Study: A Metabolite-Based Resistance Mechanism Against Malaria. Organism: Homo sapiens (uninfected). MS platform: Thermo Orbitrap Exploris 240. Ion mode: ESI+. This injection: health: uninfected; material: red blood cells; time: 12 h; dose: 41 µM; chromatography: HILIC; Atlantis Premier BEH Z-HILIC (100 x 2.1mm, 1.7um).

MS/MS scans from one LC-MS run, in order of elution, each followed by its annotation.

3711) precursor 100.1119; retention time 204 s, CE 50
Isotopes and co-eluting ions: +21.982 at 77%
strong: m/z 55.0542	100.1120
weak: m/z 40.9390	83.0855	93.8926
Ion formula C6H14N+; adduct and structure open. Likely class: Organonitrogen compounds.
Annotated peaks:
100.1120: C6H14N+ precursor
83.0855: C6H11+ (loss of NH3)
55.0542: C4H7+ (loss of C2H7N)

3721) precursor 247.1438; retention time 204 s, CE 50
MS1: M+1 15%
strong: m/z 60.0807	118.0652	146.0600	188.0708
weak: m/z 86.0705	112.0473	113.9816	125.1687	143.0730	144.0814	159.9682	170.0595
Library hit: Hypaphorine; C14H18N2O2; [M+H]+; C[N+](C)(C)C(Cc1c[nH]c2ccccc12)C(=O)[O-]. (Organic acids and derivatives > Carboxylic acids and derivatives).
Annotated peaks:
188.0708: C11H10NO2+ (loss of C3H9N)
170.0595: C11H8NO+ (loss of C3H11NO)
146.0600: C9H8NO+
144.0814: C10H10N+
118.0652: C8H8N+ (piece *c1c[nH]c2ccccc12)
60.0807: C3H10N+ protonated trimethylamine

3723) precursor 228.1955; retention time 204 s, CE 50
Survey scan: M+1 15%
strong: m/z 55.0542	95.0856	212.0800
Ion formula C13H26NO2+; adduct and structure open.
Annotated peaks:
95.0856: C7H11+
55.0542: C4H7+

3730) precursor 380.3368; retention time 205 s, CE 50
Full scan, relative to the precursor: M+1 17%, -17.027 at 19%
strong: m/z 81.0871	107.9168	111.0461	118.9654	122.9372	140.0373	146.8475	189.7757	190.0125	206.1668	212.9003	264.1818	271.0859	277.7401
No confident match or formula.

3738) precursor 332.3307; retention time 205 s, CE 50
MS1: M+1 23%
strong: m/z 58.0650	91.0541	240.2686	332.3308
Benzyl-dimethyl-tetradecylammonium, CCCCCCCCCCCCCC[N+](C)(C)Cc1ccccc1 or a close isomer (C23H42N, [M]+). Likely class: Benzene and substituted derivatives.
Annotated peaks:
332.3308: C23H42N+ precursor
240.2686: C16H34N+ (loss of C7H8)
91.0541: C7H7+
58.0650: C3H8N+
Candidates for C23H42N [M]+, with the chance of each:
Benzyl-dimethyl-tetradecylammonium, CCCCCCCCCCCCCC[N+](C)(C)Cc1ccccc1: 0.97
not listed: 0.03

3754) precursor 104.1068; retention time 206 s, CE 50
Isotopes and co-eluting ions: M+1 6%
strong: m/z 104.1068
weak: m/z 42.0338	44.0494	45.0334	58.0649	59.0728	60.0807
C5H14NO, seen as [M]+. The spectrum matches Choline, C[N+](C)(C)CCO (MSI level 2). Regioisomers cannot be ruled out by MS2.
Annotated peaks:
104.1068: C5H14NO+ precursor
60.0807: C3H10N+ protonated trimethylamine
58.0649: C3H8N+ dimethyliminium
45.0334: C2H5O+ (loss of C3H9N)
44.0494: C2H6N+ (loss of C3H8O)

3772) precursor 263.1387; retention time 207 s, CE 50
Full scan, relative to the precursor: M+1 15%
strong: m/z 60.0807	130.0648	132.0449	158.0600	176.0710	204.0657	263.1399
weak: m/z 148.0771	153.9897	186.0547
Ion formula C14H19N2O3+; adduct and structure open.
Annotated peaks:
263.1399: C14H19N2O3+ precursor
204.0657: C11H10NO3+ (loss of C3H9N)
186.0547: C11H8NO2+ (loss of C3H11NO)
176.0710: C10H10NO2+ (loss of C4H9NO)
158.0600: C10H8NO+
132.0449: C8H6NO+
130.0648: C9H8N+
60.0807: C3H10N+

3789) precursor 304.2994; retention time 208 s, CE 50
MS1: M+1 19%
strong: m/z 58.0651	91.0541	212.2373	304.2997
Benzododecinium, CCCCCCCCCCCC[N+](C)(C)Cc1ccccc1 or a close isomer (C21H38N, [M]+). Likely class: Benzene and substituted derivatives.
Annotated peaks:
304.2997: C21H38N+ precursor
212.2373: C14H30N+ (loss of C7H8)
91.0541: C7H7+
58.0651: C3H8N+
Candidates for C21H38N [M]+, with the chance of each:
Benzododecinium, CCCCCCCCCCCC[N+](C)(C)Cc1ccccc1: 0.97
not listed: 0.03

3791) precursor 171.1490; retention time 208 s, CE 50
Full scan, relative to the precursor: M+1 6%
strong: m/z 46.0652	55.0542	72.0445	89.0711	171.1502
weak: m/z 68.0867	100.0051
Best structure, with high confidence: 3-Cyclohexyl-1,1-dimethylurea, CN(C)C(=O)NC1CCCCC1 (C9H18N2O, [M+H]+). Likely class: Organic carbonic acids and derivatives.
Annotated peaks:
171.1502: C9H19N2O+ precursor
89.0711: C3H9N2O+ (loss of C6H10)
72.0445: C3H6NO+ (loss of C6H13N)
55.0542: C4H7+
46.0652: C2H8N+
Candidates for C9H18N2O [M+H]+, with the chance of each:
3-Cyclohexyl-1,1-dimethylurea, CN(C)C(=O)NC1CCCCC1: 0.90
not listed: 0.10

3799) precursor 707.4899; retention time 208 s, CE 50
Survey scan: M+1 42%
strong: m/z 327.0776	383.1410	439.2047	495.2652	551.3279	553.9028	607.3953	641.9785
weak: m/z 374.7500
No annotation.

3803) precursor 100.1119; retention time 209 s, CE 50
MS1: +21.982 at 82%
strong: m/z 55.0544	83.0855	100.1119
Ion formula C6H14N+; adduct and structure open.
Annotated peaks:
100.1119: C6H14N+ precursor
83.0855: C6H11+ (loss of NH3)
55.0544: C4H7+ (loss of C2H7N)

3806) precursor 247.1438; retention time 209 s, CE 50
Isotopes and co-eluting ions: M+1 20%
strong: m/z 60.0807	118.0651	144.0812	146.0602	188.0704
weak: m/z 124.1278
Hypaphorine, C14H18N2O2, [M+H]+, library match (level 2). SMILES C(Cc1c[nH]c2ccccc12)(C(=O)[O-])[N+](C)(C)C Regioisomers cannot be ruled out by MS2.
Annotated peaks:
188.0704: C11H10NO2+ (loss of C3H9N)
146.0602: C9H8NO+
144.0812: C10H10N+
118.0651: C8H8N+ (piece *c1c[nH]c2ccccc12)
60.0807: C3H10N+ protonated trimethylamine

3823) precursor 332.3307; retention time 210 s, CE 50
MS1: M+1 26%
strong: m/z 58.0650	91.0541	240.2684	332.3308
Benzyl-dimethyl-tetradecylammonium, CCCCCCCCCCCCCC[N+](C)(C)Cc1ccccc1 or a close isomer (C23H42N, [M]+). Likely class: Benzene and substituted derivatives.
Annotated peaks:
332.3308: C23H42N+ precursor
240.2684: C16H34N+ (loss of C7H8)
91.0541: C7H7+
58.0650: C3H8N+
Candidates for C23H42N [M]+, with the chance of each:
Benzyl-dimethyl-tetradecylammonium, CCCCCCCCCCCCCC[N+](C)(C)Cc1ccccc1: 0.97
not listed: 0.03

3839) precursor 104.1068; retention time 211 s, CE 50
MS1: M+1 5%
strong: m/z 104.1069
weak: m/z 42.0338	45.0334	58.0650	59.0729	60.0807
Best structure, with high confidence: Choline, C[N+](C)(C)CCO (C5H14NO, [M]+).
Annotated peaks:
104.1069: C5H14NO+ precursor
60.0807: C3H10N+ protonated trimethylamine
58.0650: C3H8N+ dimethyliminium
45.0334: C2H5O+ (loss of C3H9N)
42.0338: C2H4N+ (loss of C3H10O)
Candidates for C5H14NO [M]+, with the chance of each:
Choline, C[N+](C)(C)CCO: 0.94
not listed: 0.06

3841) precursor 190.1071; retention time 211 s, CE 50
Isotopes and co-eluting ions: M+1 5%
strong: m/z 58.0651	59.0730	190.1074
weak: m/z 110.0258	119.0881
Ion formula C8H16NO4+; adduct and structure open.
Annotated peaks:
190.1074: C8H16NO4+ precursor
58.0651: C3H8N+

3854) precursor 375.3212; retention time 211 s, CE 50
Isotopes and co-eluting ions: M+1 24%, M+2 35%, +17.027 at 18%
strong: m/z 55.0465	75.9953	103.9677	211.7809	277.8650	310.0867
No annotation.

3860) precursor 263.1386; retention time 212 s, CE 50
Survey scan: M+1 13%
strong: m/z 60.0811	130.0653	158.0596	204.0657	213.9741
Best ion formula, uncertain: C14H19N2O3+.
Annotated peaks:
204.0657: C11H10NO3+ (loss of C3H9N)
158.0596: C10H8NO+
130.0653: C9H8N+
60.0811: C3H10N+

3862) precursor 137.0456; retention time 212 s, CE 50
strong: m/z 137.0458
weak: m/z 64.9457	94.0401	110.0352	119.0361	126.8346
Likely formula C5H4N4O ([M+H]+, ion C5H5N4O+).
Annotated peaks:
137.0458: C5H5N4O+ precursor
119.0361: C5H3N4+ (loss of H2O)
110.0352: C4H4N3O+ (loss of HCN)
94.0401: C4H4N3+ (loss of HNCO)
Candidates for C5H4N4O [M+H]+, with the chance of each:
Hypoxanthine, Oc1ncnc2nc[nH]c12: 0.43
Allopurinol, Oc1ncnc2n[nH]cc12: 0.12
2-Hydroxypurine, O=c1ncc2[nH]cnc2[nH]1: 0.04
not listed: 0.41

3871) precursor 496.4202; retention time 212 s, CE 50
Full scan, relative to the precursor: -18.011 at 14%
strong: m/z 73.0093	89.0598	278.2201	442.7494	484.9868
No confident match or formula.

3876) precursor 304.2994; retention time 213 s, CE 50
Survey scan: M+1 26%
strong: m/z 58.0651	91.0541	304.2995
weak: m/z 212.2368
Benzododecinium, CCCCCCCCCCCC[N+](C)(C)Cc1ccccc1 or a close isomer (C21H38N, [M]+). Likely class: Benzene and substituted derivatives.
Annotated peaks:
304.2995: C21H38N+ precursor
212.2368: C14H30N+ (loss of C7H8)
91.0541: C7H7+
58.0651: C3H8N+
Candidates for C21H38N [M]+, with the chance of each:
Benzododecinium, CCCCCCCCCCCC[N+](C)(C)Cc1ccccc1: 0.97
not listed: 0.03

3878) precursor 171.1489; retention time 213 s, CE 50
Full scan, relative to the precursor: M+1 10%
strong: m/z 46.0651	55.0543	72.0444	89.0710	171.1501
Likely formula C9H18N2O ([M+H]+, ion C9H19N2O+). Likely class: Organic carbonic acids and derivatives.
Annotated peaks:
171.1501: C9H19N2O+ precursor
89.0710: C3H9N2O+ (loss of C6H10)
72.0444: C3H6NO+ (loss of C6H13N)
55.0543: C4H7+
46.0651: C2H8N+
Candidates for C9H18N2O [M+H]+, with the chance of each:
3-Cyclohexyl-1,1-dimethylurea, CN(C)C(=O)NC1CCCCC1: 0.19
not listed: 0.81

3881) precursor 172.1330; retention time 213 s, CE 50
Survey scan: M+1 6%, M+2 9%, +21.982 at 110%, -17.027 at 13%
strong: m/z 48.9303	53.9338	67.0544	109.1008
Ion formula C9H18NO2+; adduct and structure open.
Annotated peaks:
109.1008: C8H13+ (loss of CH5NO2)
67.0544: C5H7+

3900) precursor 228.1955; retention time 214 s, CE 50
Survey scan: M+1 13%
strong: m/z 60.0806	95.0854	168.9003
Ion formula C13H26NO2+; adduct and structure open.
Annotated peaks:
95.0854: C7H11+
60.0806: C3H10N+

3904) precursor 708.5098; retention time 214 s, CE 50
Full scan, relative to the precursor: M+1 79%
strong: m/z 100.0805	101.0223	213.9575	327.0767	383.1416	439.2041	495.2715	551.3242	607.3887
Not annotated.

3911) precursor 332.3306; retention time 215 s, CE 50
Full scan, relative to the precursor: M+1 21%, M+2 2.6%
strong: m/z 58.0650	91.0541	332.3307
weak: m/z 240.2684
Benzyl-dimethyl-tetradecylammonium, CCCCCCCCCCCCCC[N+](C)(C)Cc1ccccc1 or a close isomer (C23H42N, [M]+).
Annotated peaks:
332.3307: C23H42N+ precursor
240.2684: C16H34N+ (loss of C7H8)
91.0541: C7H7+
58.0650: C3H8N+
Candidates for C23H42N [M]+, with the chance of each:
Benzyl-dimethyl-tetradecylammonium, CCCCCCCCCCCCCC[N+](C)(C)Cc1ccccc1: 0.97
not listed: 0.03

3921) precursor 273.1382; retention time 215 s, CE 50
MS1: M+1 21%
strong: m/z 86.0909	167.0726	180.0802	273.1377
Ion formula C19H17N2+; adduct and structure open.
Annotated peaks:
273.1377: C19H17N2+ precursor
180.0802: C13H10N+ (loss of C6H7N)
167.0726: C12H9N+•
Candidates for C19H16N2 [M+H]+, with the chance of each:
N,N'-diphenylbenzenecarboximidamide, c1ccc(N=C(Nc2ccccc2)c2ccccc2)cc1: 0.28
N-(benzhydrylideneamino)aniline, c1ccc(NN=C(c2ccccc2)c2ccccc2)cc1: 0.04
not listed: 0.68

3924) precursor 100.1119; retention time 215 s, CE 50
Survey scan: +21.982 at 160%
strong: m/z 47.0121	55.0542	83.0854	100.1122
Ion formula C6H14N+; adduct and structure open.
Annotated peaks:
100.1122: C6H14N+ precursor
83.0854: C6H11+ (loss of NH3)
55.0542: C4H7+ (loss of C2H7N)

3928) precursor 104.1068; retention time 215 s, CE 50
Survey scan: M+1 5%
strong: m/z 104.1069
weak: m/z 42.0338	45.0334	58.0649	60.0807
Ion formula C5H14NO+; adduct and structure open. Likely class: Organonitrogen compounds.
Annotated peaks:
104.1069: C5H14NO+ precursor
60.0807: C3H10N+ (loss of C2H4O)
58.0649: C3H8N+ (loss of C2H6O)
45.0334: C2H5O+ (loss of C3H9N)
42.0338: C2H4N+ (loss of C3H10O)

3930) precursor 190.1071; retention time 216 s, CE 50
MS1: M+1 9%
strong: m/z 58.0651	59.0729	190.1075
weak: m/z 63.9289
Ion formula C8H16NO4+; adduct and structure open.
Annotated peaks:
190.1075: C8H16NO4+ precursor
58.0651: C3H8N+

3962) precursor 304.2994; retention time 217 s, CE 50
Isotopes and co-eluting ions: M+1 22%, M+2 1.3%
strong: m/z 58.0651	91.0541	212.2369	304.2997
Benzododecinium, CCCCCCCCCCCC[N+](C)(C)Cc1ccccc1 or a close isomer (C21H38N, [M]+).
Annotated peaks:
304.2997: C21H38N+ precursor
212.2369: C14H30N+ (loss of C7H8)
91.0541: C7H7+
58.0651: C3H8N+
Candidates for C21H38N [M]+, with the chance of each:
Benzododecinium, CCCCCCCCCCCC[N+](C)(C)Cc1ccccc1: 0.97
not listed: 0.03

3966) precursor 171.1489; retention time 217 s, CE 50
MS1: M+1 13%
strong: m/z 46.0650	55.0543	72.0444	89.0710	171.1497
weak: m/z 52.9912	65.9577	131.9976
Likely formula C9H18N2O ([M+H]+, ion C9H19N2O+). Likely class: Organic carbonic acids and derivatives.
Annotated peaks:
171.1497: C9H19N2O+ precursor
89.0710: C3H9N2O+ (loss of C6H10)
72.0444: C3H6NO+ (loss of C6H13N)
55.0543: C4H7+
46.0650: C2H8N+
Candidates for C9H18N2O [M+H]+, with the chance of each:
3-Cyclohexyl-1,1-dimethylurea, CN(C)C(=O)NC1CCCCC1: 0.19
not listed: 0.81

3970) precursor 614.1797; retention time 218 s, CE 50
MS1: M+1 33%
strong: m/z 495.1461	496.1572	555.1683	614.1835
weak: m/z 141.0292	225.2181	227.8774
Unassigned.

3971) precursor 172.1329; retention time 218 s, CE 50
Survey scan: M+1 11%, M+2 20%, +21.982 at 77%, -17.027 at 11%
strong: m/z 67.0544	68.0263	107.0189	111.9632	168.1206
Ion formula C9H18NO2+; adduct and structure open.
Annotated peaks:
67.0544: C5H7+
